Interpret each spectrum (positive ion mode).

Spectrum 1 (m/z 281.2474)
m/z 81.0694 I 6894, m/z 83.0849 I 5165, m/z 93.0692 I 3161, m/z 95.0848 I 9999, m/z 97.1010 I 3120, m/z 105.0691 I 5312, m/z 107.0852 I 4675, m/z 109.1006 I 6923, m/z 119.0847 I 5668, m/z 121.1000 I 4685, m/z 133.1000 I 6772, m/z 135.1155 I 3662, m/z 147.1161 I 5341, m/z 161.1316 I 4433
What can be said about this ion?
Composition C18H33O2+; not identified further. Likely class: Fatty Acyls. RT = 362 s.
Peak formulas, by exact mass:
- 147.1161: C11H15+
- 135.1155: C10H15+
- 133.1000: C10H13+
- 121.1000: C9H13+
- 119.0847: C9H11+
- 109.1006: C8H13+
- 107.0852: C8H11+
- 105.0691: C8H9+
- 97.1010: C7H13+
- 95.0848: C7H11+
- 93.0692: C7H9+
- 83.0849: C6H11+
- 81.0694: C6H9+

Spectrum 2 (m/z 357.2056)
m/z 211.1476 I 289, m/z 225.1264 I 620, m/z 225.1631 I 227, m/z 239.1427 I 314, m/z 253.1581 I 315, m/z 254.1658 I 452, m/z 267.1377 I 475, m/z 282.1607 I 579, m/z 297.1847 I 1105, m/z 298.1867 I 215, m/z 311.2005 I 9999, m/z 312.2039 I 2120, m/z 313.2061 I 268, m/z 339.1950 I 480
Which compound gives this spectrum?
Composition C22H29O4+; not identified further. RT = 304 s.
Peak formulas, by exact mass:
- 339.1950: C22H27O3+
- 311.2005: C21H27O2+
- 297.1847: C20H25O2+
- 267.1377: C18H19O2+
- 225.1264: C16H17O+

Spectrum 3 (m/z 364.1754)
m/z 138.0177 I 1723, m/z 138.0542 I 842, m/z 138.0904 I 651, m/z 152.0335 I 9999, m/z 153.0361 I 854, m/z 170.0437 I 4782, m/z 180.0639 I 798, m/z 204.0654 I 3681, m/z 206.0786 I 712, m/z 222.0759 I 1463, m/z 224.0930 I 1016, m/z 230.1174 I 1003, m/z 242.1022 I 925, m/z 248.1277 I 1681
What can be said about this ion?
Ion C19H26NO6+, likely [M+H]+ of C19H25NO6; structure open. RT = 283 s.
Peak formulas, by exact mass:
- 248.1277: C14H18NO3+
- 242.1022: C11H16NO5+
- 230.1174: C14H16NO2+
- 222.0759: C11H12NO4+
- 204.0654: C11H10NO3+
- 180.0639: C9H10NO3+
- 170.0437: C7H8NO4+
- 152.0335: C7H6NO3+
- 138.0904: C8H12NO+
- 138.0542: C7H8NO2+
- 138.0177: C6H4NO3+

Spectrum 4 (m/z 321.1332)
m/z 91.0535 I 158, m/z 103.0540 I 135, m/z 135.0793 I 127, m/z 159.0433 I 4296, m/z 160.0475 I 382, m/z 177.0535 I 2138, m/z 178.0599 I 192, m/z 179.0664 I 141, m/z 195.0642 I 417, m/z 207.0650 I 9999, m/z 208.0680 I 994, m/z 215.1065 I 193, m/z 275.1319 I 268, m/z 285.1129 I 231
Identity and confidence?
[M+H]+ of mycophenolic acid (C17H20O6); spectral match. COc1c(C)c2c(c(O)c1CC=C(C)CCC(=O)O)C(=O)OC2. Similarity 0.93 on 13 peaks. RT = 240 s.
Peak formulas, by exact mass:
- 215.1065: C14H15O2+
- 207.0650: C11H11O4+
- 195.0642: C10H11O4+
- 177.0535: C10H9O3+
- 159.0433: C10H7O2+
- 135.0793: C9H11O+
- 103.0540: C8H7+

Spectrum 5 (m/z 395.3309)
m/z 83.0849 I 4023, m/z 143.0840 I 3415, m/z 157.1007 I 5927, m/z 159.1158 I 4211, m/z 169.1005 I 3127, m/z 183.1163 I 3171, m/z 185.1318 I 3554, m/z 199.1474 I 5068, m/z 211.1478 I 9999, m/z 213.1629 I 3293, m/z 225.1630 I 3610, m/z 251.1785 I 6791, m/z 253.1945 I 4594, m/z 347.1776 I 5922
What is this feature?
Composition C28H43O+; not identified further. Likely class: Steroids and steroid derivatives. RT = 355 s.
Candidates, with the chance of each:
- Cerevisterol, CC(C)C(C)C=CC(C)C1CCC2C3=CC(O)C4(O)CC(O)CCC4(C)C3CCC21C as [M+H-2H2O]+, p=0.17
- ergosta-5,7,22,24(28)-tetraen-3beta-ol, C=C(C=CC(C)C1CCC2C3=CC=C4CC(O)CCC4(C)C3CCC21C)C(C)C as [M+H]+, p=0.14
- 2beta,3beta,12alpha-trihydroxyergosta-7,22-diene, CC(C)C(C)C=CC(C)C1CCC2C3=CCC4CC(O)C(O)CC4(C)C3CC(O)C21C as [M+H-2H2O]+, p=0.06
- something else, p=0.63
Peak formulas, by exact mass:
- 253.1945: C19H25+
- 251.1785: C19H23+
- 225.1630: C17H21+
- 213.1629: C16H21+
- 211.1478: C16H19+
- 199.1474: C15H19+
- 185.1318: C14H17+
- 183.1163: C14H15+
- 169.1005: C13H13+
- 159.1158: C12H15+
- 157.1007: C12H13+
- 143.0840: C11H11+
- 83.0849: C6H11+

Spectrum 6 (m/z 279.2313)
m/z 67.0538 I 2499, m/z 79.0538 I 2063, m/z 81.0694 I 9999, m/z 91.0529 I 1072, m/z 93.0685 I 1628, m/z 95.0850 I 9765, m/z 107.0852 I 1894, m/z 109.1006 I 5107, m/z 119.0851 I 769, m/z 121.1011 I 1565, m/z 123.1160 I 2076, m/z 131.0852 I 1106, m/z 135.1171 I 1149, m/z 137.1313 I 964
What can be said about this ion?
[M+H]+ of FA 18:3, C18H30O2; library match, given at the level the spectrum supports. RT = 296 s.
Peak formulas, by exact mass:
- 137.1313: C10H17+
- 135.1171: C10H15+
- 131.0852: C10H11+
- 123.1160: C9H15+
- 121.1011: C9H13+
- 119.0851: C9H11+
- 109.1006: C8H13+
- 107.0852: C8H11+
- 95.0850: C7H11+
- 91.0529: C7H7+
- 81.0694: C6H9+
- 79.0538: C6H7+
- 67.0538: C5H7+

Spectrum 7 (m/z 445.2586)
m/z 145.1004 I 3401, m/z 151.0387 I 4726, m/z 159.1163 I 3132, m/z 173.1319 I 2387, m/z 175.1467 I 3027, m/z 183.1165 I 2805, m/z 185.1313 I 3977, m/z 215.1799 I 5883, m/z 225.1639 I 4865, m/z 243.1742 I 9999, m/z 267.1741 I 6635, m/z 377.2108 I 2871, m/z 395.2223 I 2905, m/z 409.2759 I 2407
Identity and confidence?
Composition C26H37O6+; not identified further. RT = 244 s.
Peak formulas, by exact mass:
- 377.2108: C25H29O3+
- 267.1741: C19H23O+
- 243.1742: C17H23O+
- 225.1639: C17H21+
- 185.1313: C14H17+
- 183.1165: C14H15+
- 175.1467: C13H19+
- 173.1319: C13H17+
- 159.1163: C12H15+
- 151.0387: C8H7O3+
- 145.1004: C11H13+

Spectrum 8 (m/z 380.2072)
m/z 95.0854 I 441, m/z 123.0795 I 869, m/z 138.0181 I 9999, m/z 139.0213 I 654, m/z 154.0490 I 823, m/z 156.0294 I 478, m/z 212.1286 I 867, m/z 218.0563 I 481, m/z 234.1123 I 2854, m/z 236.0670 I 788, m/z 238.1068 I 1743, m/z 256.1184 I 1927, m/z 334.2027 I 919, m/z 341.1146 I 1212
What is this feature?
Ion C20H30NO6+, likely [M+H]+ of C20H29NO6; structure open. RT = 289 s.
Candidates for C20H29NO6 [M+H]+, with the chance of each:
- Homoharzianic acid, CCCC=CC=CC(O)=C1C(=O)C(CC(O)(C(=O)O)C(C)CC)N(C)C1=O, p=0.23
- something else, p=0.77
Peak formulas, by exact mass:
- 238.1068: C12H16NO4+
- 234.1123: C13H16NO3+
- 156.0294: C6H6NO4+
- 154.0490: C7H8NO3+
- 138.0181: C6H4NO3+
- 123.0795: C8H11O+
- 95.0854: C7H11+

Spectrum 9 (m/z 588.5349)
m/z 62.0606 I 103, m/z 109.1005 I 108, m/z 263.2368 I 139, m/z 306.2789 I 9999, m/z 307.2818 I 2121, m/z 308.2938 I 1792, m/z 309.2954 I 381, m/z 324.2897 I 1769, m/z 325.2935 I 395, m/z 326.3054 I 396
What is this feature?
Ion C38H70NO3+, likely [M+H]+ of C38H69NO3; structure open. Likely class: Fatty Acyls. RT = 529 s.
Candidates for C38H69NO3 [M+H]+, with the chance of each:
- CCCCCC=CCC=CCCCCCCCC(=O)NCCOC(=O)CCCCCCCC=CCCCCCCCC (in silico), p=0.19
- something else, p=0.81
Peak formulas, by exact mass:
- 324.2897: C20H38NO2+
- 308.2938: C20H38NO+
- 306.2789: C20H36NO+

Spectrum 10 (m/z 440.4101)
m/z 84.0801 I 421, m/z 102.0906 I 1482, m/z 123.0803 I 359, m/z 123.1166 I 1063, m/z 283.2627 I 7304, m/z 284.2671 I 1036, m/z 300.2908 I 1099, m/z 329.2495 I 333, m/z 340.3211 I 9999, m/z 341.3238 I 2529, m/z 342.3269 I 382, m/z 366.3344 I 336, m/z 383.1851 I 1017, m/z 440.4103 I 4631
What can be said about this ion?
Ion C27H54NO3+, likely [M+H]+ of C27H53NO3; structure open. RT = 312 s.
Candidates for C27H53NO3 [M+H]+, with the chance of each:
- CCCCCCCCCCCCCCCC(=O)OCCN1C(C)(C)CC(O)CC1(C)C (in silico), p=0.20
- something else, p=0.80
Peak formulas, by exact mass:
- 440.4103: precursor
- 340.3211: C21H42NO2+
- 283.2627: C18H35O2+
- 123.1166: C9H15+
- 102.0906: C5H12NO+
- 84.0801: C5H10N+

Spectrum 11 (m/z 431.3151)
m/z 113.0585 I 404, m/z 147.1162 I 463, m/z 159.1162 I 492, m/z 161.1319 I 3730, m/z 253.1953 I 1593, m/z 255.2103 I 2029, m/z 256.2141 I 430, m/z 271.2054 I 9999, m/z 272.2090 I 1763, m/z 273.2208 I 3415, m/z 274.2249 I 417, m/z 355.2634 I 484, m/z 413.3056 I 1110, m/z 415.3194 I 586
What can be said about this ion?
Composition C27H43O4+; not identified further. RT = 319 s.
Peak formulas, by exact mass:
- 355.2634: C24H35O2+
- 273.2208: C19H29O+
- 271.2054: C19H27O+
- 255.2103: C19H27+
- 161.1319: C12H17+
- 159.1162: C12H15+
- 147.1162: C11H15+
- 113.0585: C6H9O2+

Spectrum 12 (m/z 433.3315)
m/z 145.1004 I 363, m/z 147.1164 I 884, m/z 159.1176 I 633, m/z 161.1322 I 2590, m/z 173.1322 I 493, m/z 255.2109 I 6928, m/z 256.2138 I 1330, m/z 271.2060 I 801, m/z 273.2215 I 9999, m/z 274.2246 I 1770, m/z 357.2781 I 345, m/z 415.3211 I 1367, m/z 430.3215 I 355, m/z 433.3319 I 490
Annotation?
Composition C27H45O4+; not identified further. RT = 333 s.
Peak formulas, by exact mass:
- 273.2215: C19H29O+
- 255.2109: C19H27+
- 173.1322: C13H17+
- 161.1322: C12H17+
- 147.1164: C11H15+

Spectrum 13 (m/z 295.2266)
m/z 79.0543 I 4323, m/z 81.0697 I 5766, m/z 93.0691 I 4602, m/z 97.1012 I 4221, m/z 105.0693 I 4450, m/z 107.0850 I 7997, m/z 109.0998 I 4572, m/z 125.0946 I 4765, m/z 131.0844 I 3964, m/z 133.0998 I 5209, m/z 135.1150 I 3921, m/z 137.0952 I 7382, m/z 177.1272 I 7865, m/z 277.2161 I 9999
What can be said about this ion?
Ion C18H31O3+, likely [M+H]+ of C18H30O3; structure open. RT = 248 s.
Peak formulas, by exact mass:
- 277.2161: C18H29O2+
- 177.1272: C12H17O+
- 137.0952: C9H13O+
- 133.0998: C10H13+
- 131.0844: C10H11+
- 125.0946: C8H13O+
- 109.0998: C8H13+
- 107.0850: C8H11+
- 105.0693: C8H9+
- 97.1012: C7H13+
- 93.0691: C7H9+
- 81.0697: C6H9+
- 79.0543: C6H7+

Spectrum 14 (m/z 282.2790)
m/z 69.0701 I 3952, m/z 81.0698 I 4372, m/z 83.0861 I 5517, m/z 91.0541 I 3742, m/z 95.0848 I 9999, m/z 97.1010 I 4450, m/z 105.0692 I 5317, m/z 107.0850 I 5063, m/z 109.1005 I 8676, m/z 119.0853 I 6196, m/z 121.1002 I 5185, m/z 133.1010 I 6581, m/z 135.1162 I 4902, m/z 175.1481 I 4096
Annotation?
Composition C18H36NO+; not identified further. RT = 361 s.
Peak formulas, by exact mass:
- 135.1162: C10H15+
- 133.1010: C10H13+
- 121.1002: C9H13+
- 119.0853: C9H11+
- 109.1005: C8H13+
- 107.0850: C8H11+
- 105.0692: C8H9+
- 97.1010: C7H13+
- 95.0848: C7H11+
- 91.0541: C7H7+
- 83.0861: C6H11+
- 81.0698: C6H9+
- 69.0701: C5H9+

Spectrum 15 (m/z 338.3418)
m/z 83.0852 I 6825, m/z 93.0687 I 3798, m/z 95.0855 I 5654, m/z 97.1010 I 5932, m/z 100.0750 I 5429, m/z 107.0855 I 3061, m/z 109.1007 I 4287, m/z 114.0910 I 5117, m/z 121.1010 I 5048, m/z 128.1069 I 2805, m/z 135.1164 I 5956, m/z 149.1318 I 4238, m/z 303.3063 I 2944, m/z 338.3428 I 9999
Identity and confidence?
C22H43NO, seen as [M+H]+: FA 22:1 amide. Class: fatty acid amide. RT = 412 s.
Peak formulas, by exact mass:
- 338.3428: precursor
- 149.1318: C11H17+
- 135.1164: C10H15+
- 128.1069: C7H14NO+
- 121.1010: C9H13+
- 114.0910: C6H12NO+
- 109.1007: C8H13+
- 107.0855: C8H11+
- 100.0750: C5H10NO+
- 97.1010: C7H13+
- 95.0855: C7H11+
- 93.0687: C7H9+
- 83.0852: C6H11+

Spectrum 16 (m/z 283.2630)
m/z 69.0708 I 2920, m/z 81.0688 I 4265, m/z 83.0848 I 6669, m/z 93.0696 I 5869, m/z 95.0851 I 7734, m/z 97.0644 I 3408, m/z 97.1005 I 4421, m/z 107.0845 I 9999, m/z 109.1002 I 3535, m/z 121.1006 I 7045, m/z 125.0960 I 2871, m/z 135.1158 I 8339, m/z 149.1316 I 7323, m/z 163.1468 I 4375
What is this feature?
Ion C18H35O2+, likely [M+H]+ of C18H34O2; structure open. Likely class: Fatty Acyls. RT = 379 s.
Peak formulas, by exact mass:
- 149.1316: C11H17+
- 135.1158: C10H15+
- 125.0960: C8H13O+
- 121.1006: C9H13+
- 109.1002: C8H13+
- 107.0845: C8H11+
- 97.1005: C7H13+
- 97.0644: C6H9O+
- 95.0851: C7H11+
- 93.0696: C7H9+
- 83.0848: C6H11+
- 81.0688: C6H9+

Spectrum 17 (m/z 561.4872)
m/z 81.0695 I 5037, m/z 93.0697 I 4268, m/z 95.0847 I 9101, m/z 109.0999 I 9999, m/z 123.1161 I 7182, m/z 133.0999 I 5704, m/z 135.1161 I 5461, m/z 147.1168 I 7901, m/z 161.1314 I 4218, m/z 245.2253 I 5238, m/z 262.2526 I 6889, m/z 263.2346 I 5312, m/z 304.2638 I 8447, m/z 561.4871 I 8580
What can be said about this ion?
Composition C36H65O4+; not identified further. RT = 448 s.
Peak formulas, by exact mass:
- 561.4871: precursor
- 263.2346: C18H31O+
- 245.2253: C18H29+
- 161.1314: C12H17+
- 147.1168: C11H15+
- 135.1161: C10H15+
- 133.0999: C10H13+
- 123.1161: C9H15+
- 109.0999: C8H13+
- 95.0847: C7H11+
- 93.0697: C7H9+
- 81.0695: C6H9+

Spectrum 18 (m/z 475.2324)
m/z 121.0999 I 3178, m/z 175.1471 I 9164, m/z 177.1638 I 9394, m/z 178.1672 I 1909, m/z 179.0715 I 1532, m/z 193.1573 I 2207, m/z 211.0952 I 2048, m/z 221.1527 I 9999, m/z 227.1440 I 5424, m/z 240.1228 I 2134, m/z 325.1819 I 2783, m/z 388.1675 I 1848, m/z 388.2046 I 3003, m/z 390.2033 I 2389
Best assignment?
Composition C26H35O8+; not identified further. RT = 276 s.
Peak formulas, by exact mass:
- 390.2033: C22H30O6+•
- 221.1527: C14H21O2+
- 211.0952: C11H15O4+
- 193.1573: C13H21O+
- 177.1638: C13H21+
- 175.1471: C13H19+
- 121.0999: C9H13+

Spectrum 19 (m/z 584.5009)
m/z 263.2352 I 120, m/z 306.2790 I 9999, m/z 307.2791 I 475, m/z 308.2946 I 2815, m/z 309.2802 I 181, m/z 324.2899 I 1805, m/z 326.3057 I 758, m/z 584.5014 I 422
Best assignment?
Composition C36H67NNaO3+; not identified further. This ion alone may not settle the call. RT = 527 s.
Peak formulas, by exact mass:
- 584.5014: precursor
- 324.2899: C20H38NO2+
- 308.2946: C20H38NO+
- 306.2790: C20H36NO+

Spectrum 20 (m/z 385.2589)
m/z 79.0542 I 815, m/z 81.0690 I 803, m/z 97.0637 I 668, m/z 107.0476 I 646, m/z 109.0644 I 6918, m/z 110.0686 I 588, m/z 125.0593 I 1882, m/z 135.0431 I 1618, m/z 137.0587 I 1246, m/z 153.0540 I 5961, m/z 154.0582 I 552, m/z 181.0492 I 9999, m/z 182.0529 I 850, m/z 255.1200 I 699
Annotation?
Ion C21H37O6+, likely [M+H]+ of C21H36O6; structure open. RT = 357 s.
Candidates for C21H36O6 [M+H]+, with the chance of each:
- tributyl cyclohexane-1,2,3-tricarboxylate, CCCCOC(=O)C1CCCC(C(=O)OCCCC)C1C(=O)OCCCC, p=0.22
- tributyl cyclohexane-1,2,4-tricarboxylate, CCCCOC(=O)C1CCC(C(=O)OCCCC)C(C(=O)OCCCC)C1, p=0.15
- tris(2-methylpropyl) cyclohexane-1,2,3-tricarboxylate, CC(C)COC(=O)C1CCCC(C(=O)OCC(C)C)C1C(=O)OCC(C)C, p=0.09
- tributyl cyclohexane-1,3,5-tricarboxylate, CCCCOC(=O)C1CC(C(=O)OCCCC)CC(C(=O)OCCCC)C1, p=0.06
- tris(2-methylpropyl) cyclohexane-1,2,4-tricarboxylate, CC(C)COC(=O)C1CCC(C(=O)OCC(C)C)C(C(=O)OCC(C)C)C1, p=0.06
- something else, p=0.42
Peak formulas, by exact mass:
- 181.0492: C9H9O4+
- 153.0540: C8H9O3+
- 137.0587: C8H9O2+
- 135.0431: C8H7O2+
- 125.0593: C7H9O2+
- 109.0644: C7H9O+
- 97.0637: C6H9O+
- 81.0690: C6H9+
- 79.0542: C6H7+

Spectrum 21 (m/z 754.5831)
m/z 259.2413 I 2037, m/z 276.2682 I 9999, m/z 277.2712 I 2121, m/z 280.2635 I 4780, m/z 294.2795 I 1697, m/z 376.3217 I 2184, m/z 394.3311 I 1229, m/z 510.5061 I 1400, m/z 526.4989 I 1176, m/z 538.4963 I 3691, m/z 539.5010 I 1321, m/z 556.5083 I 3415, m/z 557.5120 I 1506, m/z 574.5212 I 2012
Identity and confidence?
Ion C43H80NO9+, likely [M+H]+ of C43H79NO9; structure open. RT = 446 s.
Peak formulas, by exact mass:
- 556.5083: C37H66NO2+
- 394.3311: C24H44NO3+
- 280.2635: C18H34NO+
- 276.2682: C19H34N+
- 259.2413: C19H31+

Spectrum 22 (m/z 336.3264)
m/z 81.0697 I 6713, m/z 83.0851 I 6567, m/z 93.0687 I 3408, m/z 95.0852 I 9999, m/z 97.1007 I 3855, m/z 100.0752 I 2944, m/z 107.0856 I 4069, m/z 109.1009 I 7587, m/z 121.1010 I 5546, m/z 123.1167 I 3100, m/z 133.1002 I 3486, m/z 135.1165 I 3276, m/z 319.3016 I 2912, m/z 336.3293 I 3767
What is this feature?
Ion C22H42NO+, likely [M+H]+ of C22H41NO; structure open. RT = 390 s.
Peak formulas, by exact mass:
- 135.1165: C10H15+
- 133.1002: C10H13+
- 123.1167: C9H15+
- 121.1010: C9H13+
- 109.1009: C8H13+
- 107.0856: C8H11+
- 100.0752: C5H10NO+
- 97.1007: C7H13+
- 95.0852: C7H11+
- 93.0687: C7H9+
- 83.0851: C6H11+
- 81.0697: C6H9+

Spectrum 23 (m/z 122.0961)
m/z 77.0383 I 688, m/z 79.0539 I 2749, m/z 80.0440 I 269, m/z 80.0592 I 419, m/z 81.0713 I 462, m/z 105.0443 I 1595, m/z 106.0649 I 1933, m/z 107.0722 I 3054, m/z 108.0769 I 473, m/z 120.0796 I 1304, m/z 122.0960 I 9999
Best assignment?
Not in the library, but it fragments like 3,5-Dimethylpyridine (Cc1cncc(C)c1) offset by +14.0157 = +CH2. (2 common, 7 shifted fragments) Likely C8H11N, observed as [M+H]+. Likely change: one more CH2 (methylated form or homolog). The formula is firmer than the structure. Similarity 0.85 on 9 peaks. RT = 498 s.
Peak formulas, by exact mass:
- 122.0960: precursor
- 107.0722: C7H9N+•
- 106.0649: C7H8N+
- 79.0539: C6H7+
- 77.0383: C6H5+

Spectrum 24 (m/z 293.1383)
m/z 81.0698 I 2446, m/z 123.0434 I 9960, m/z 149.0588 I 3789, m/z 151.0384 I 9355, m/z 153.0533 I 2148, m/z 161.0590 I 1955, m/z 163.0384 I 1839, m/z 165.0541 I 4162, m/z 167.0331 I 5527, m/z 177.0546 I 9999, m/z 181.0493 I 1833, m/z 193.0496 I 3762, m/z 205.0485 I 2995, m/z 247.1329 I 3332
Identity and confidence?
curvularin, C16H20O5, [M+H]+, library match (level 2). SMILES CC1CCCCCC(=O)c2c(O)cc(O)cc2CC(=O)O1. Class: Phenylpropanoids and polyketides / Macrolides and analogues. RT = 228 s.
Peak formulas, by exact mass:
- 247.1329: C15H19O3+
- 205.0485: C11H9O4+
- 193.0496: C10H9O4+
- 181.0493: C9H9O4+
- 177.0546: C10H9O3+
- 167.0331: C8H7O4+
- 165.0541: C9H9O3+
- 163.0384: C9H7O3+
- 161.0590: C10H9O2+
- 153.0533: C8H9O3+
- 151.0384: C8H7O3+
- 149.0588: C9H9O2+
- 123.0434: C7H7O2+
- 81.0698: C6H9+

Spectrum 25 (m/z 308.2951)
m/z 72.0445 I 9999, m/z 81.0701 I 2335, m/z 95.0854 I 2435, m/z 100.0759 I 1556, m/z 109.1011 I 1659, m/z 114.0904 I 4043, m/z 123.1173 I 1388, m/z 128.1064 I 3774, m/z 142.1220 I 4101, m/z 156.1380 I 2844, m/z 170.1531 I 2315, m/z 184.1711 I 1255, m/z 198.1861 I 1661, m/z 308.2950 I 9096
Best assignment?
Composition C20H38NO+; not identified further. Likely class: Fatty Acyls. RT = 372 s.
Peak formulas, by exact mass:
- 308.2950: precursor
- 170.1531: C10H20NO+
- 156.1380: C9H18NO+
- 142.1220: C8H16NO+
- 128.1064: C7H14NO+
- 114.0904: C6H12NO+
- 109.1011: C8H13+
- 100.0759: C5H10NO+
- 95.0854: C7H11+
- 81.0701: C6H9+
- 72.0445: C3H6NO+

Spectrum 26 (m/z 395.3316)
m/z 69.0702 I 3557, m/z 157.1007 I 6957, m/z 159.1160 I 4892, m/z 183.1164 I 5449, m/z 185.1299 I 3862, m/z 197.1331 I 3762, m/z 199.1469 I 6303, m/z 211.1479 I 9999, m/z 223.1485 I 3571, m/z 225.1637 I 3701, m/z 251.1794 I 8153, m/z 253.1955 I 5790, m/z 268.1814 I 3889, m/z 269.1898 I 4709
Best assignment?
Composition C28H43O+; not identified further. Likely class: Steroids and steroid derivatives. RT = 396 s.
Candidates, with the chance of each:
- Cerevisterol, CC(C)C(C)C=CC(C)C1CCC2C3=CC(O)C4(O)CC(O)CCC4(C)C3CCC21C as [M+H-2H2O]+, p=0.16
- ergosta-5,7,22,24(28)-tetraen-3beta-ol, C=C(C=CC(C)C1CCC2C3=CC=C4CC(O)CCC4(C)C3CCC21C)C(C)C as [M+H]+, p=0.14
- 2beta,3beta,12alpha-trihydroxyergosta-7,22-diene, CC(C)C(C)C=CC(C)C1CCC2C3=CCC4CC(O)C(O)CC4(C)C3CC(O)C21C as [M+H-2H2O]+, p=0.06
- something else, p=0.64
Peak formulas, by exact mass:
- 269.1898: C19H25O+
- 268.1814: C19H24O+•
- 251.1794: C19H23+
- 225.1637: C17H21+
- 211.1479: C16H19+
- 199.1469: C15H19+
- 183.1164: C14H15+
- 159.1160: C12H15+
- 157.1007: C12H13+
- 69.0702: C5H9+

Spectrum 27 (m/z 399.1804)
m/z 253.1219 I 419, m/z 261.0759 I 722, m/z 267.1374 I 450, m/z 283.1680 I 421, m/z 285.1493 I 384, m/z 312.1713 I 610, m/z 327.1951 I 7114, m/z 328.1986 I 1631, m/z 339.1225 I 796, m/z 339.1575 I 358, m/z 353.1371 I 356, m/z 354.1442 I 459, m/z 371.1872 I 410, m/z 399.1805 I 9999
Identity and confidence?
Ion C23H27O6+, likely [M+H]+ of C23H26O6; structure open. RT = 241 s.
Candidates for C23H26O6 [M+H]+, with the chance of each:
- Rotiorinol c, CC(=O)C1=C2C=C3C=C(C=CC(C)=CC(C)CCO)OC=C3C(O)C2(C)OC1=O, p=0.28
- CCC(C)(O)C=C(C)C=CC1=CC2=CC3=C(C(C)=O)C(=O)OC3(C)C(O)C2=CO1, p=0.05
- something else, p=0.67
Peak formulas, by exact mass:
- 399.1805: precursor
- 353.1371: C21H21O5+
- 339.1575: C21H23O4+
- 339.1225: C20H19O5+
- 327.1951: C21H27O3+
- 283.1680: C19H23O2+
- 267.1374: C18H19O2+
- 261.0759: C14H13O5+
- 253.1219: C17H17O2+

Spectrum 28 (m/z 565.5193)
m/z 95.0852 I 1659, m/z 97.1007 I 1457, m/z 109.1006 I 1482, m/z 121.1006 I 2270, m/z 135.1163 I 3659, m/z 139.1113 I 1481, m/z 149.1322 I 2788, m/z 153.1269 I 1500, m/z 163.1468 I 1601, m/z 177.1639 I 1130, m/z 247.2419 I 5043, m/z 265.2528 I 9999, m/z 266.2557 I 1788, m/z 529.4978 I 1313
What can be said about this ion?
Composition C36H69O4+; not identified further. RT = 380 s.
Peak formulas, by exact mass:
- 529.4978: C36H65O2+
- 265.2528: C18H33O+
- 247.2419: C18H31+
- 177.1639: C13H21+
- 163.1468: C12H19+
- 153.1269: C10H17O+
- 149.1322: C11H17+
- 139.1113: C9H15O+
- 135.1163: C10H15+
- 121.1006: C9H13+
- 109.1006: C8H13+
- 97.1007: C7H13+
- 95.0852: C7H11+

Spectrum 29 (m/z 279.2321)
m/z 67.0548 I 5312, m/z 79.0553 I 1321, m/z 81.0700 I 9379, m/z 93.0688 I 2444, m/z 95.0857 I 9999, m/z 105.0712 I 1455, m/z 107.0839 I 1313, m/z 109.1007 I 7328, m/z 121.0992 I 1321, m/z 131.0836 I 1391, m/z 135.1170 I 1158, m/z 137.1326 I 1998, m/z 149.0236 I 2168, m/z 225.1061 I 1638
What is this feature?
Composition C18H31O2+; not identified further. Likely class: Fatty Acyls. RT = 348 s.
Peak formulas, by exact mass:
- 137.1326: C10H17+
- 135.1170: C10H15+
- 109.1007: C8H13+
- 95.0857: C7H11+
- 93.0688: C7H9+
- 81.0700: C6H9+
- 67.0548: C5H7+

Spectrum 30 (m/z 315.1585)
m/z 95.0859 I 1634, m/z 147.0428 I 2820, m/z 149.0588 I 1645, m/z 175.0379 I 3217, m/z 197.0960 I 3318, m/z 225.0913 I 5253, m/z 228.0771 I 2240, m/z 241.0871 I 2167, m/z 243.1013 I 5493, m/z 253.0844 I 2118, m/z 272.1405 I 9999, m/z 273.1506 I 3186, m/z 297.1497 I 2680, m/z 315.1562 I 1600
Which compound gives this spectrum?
Composition C19H23O4+; not identified further. RT = 284 s.
Peak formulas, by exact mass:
- 315.1562: precursor
- 272.1405: C17H20O3+•
- 253.0844: C16H13O3+
- 243.1013: C15H15O3+
- 228.0771: C14H12O3+•
- 197.0960: C14H13O+
- 175.0379: C10H7O3+
- 149.0588: C9H9O2+
- 147.0428: C9H7O2+
- 95.0859: C7H11+

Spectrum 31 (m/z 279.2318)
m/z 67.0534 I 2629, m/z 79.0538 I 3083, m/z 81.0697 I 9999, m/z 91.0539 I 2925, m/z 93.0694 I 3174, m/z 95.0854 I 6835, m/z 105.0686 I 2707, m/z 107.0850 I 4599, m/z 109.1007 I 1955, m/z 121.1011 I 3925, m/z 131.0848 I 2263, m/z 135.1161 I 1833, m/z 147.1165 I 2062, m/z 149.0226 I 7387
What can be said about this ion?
Composition C18H31O2+; not identified further. RT = 323 s.
Peak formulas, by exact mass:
- 147.1165: C11H15+
- 135.1161: C10H15+
- 131.0848: C10H11+
- 121.1011: C9H13+
- 109.1007: C8H13+
- 107.0850: C8H11+
- 105.0686: C8H9+
- 95.0854: C7H11+
- 93.0694: C7H9+
- 91.0539: C7H7+
- 81.0697: C6H9+
- 79.0538: C6H7+
- 67.0534: C5H7+

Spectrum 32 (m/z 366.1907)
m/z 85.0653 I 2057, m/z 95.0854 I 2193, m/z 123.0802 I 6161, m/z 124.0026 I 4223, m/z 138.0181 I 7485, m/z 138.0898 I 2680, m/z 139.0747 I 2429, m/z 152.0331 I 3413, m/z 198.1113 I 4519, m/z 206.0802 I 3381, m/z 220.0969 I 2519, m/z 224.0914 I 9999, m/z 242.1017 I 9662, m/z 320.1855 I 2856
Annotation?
Ion C19H28NO6+, likely [M+H]+ of C19H27NO6; structure open. RT = 285 s.
Candidates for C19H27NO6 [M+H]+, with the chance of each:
- Harzianic acid, CCCC=CC=CC(O)=C1C(=O)C(CC(O)(C(=O)O)C(C)C)N(C)C1=O, p=0.29
- CCCC=CC=CC(O)=C1C(=O)NC(CC(O)(C(=O)O)C(C)CC)C1=O (in silico), p=0.03
- something else, p=0.68
Peak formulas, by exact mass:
- 320.1855: C18H26NO4+
- 242.1017: C11H16NO5+
- 224.0914: C11H14NO4+
- 220.0969: C12H14NO3+
- 206.0802: C11H12NO3+
- 198.1113: C10H16NO3+
- 152.0331: C7H6NO3+
- 139.0747: C8H11O2+
- 138.0898: C8H12NO+
- 138.0181: C6H4NO3+
- 123.0802: C8H11O+
- 95.0854: C7H11+
- 85.0653: C5H9O+

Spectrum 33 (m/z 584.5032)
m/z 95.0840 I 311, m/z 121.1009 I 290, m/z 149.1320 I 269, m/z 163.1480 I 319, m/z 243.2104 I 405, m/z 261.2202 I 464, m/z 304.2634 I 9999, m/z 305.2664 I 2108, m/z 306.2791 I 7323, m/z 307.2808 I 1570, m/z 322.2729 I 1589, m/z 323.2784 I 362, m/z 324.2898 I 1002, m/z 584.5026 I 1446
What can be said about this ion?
Ion C38H66NO3+, likely [M+H]+ of C38H65NO3; structure open. Likely class: Fatty Acyls. RT = 429 s.
Candidates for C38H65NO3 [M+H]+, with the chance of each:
- CCC=CCC=CCC=CCCCCCCCC(=O)NCCOC(=O)CCCCCCCC=CCC=CCCCCC (in silico), p=0.11
- something else, p=0.89
Peak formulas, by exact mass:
- 584.5026: precursor
- 324.2898: C20H38NO2+
- 322.2729: C20H36NO2+
- 306.2791: C20H36NO+
- 304.2634: C20H34NO+
- 261.2202: C18H29O+
- 243.2104: C18H27+

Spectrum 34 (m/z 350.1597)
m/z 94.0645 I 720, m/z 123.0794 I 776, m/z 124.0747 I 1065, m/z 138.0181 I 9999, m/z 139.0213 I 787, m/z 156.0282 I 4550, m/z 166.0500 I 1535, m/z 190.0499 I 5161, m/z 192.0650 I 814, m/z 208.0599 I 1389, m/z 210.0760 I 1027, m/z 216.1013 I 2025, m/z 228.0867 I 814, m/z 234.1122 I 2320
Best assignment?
Ion C18H24NO6+, likely [M+H]+ of C18H23NO6; structure open. RT = 290 s.
Peak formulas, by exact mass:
- 234.1122: C13H16NO3+
- 228.0867: C10H14NO5+
- 216.1013: C13H14NO2+
- 210.0760: C10H12NO4+
- 208.0599: C10H10NO4+
- 192.0650: C10H10NO3+
- 190.0499: C10H8NO3+
- 166.0500: C8H8NO3+
- 156.0282: C6H6NO4+
- 138.0181: C6H4NO3+
- 124.0747: C7H10NO+
- 123.0794: C8H11O+
- 94.0645: C6H8N+

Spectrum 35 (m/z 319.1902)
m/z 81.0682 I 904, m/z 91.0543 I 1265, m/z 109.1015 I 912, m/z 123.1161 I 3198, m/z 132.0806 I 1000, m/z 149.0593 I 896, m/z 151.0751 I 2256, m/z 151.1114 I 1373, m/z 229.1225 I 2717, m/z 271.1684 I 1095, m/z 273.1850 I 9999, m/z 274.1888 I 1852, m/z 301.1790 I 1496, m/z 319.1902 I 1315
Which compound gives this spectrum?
Ion C19H27O4+, likely [M+H]+ of C19H26O4; structure open. RT = 281 s.
Peak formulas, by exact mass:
- 319.1902: precursor
- 301.1790: C19H25O3+
- 273.1850: C18H25O2+
- 271.1684: C18H23O2+
- 229.1225: C15H17O2+
- 151.1114: C10H15O+
- 151.0751: C9H11O2+
- 149.0593: C9H9O2+
- 123.1161: C9H15+
- 109.1015: C8H13+
- 91.0543: C7H7+

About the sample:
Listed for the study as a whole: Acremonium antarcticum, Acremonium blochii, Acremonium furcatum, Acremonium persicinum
Mass spectrometer: impact HD
Preparation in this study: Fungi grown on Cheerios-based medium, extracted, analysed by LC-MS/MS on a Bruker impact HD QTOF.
Medium: Cheerios-based medium
Method: LC-MS/MS, Bruker impact HD
Title: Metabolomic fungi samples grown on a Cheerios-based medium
Keywords: Metabolomic, fungi, Microbes, Cheerios
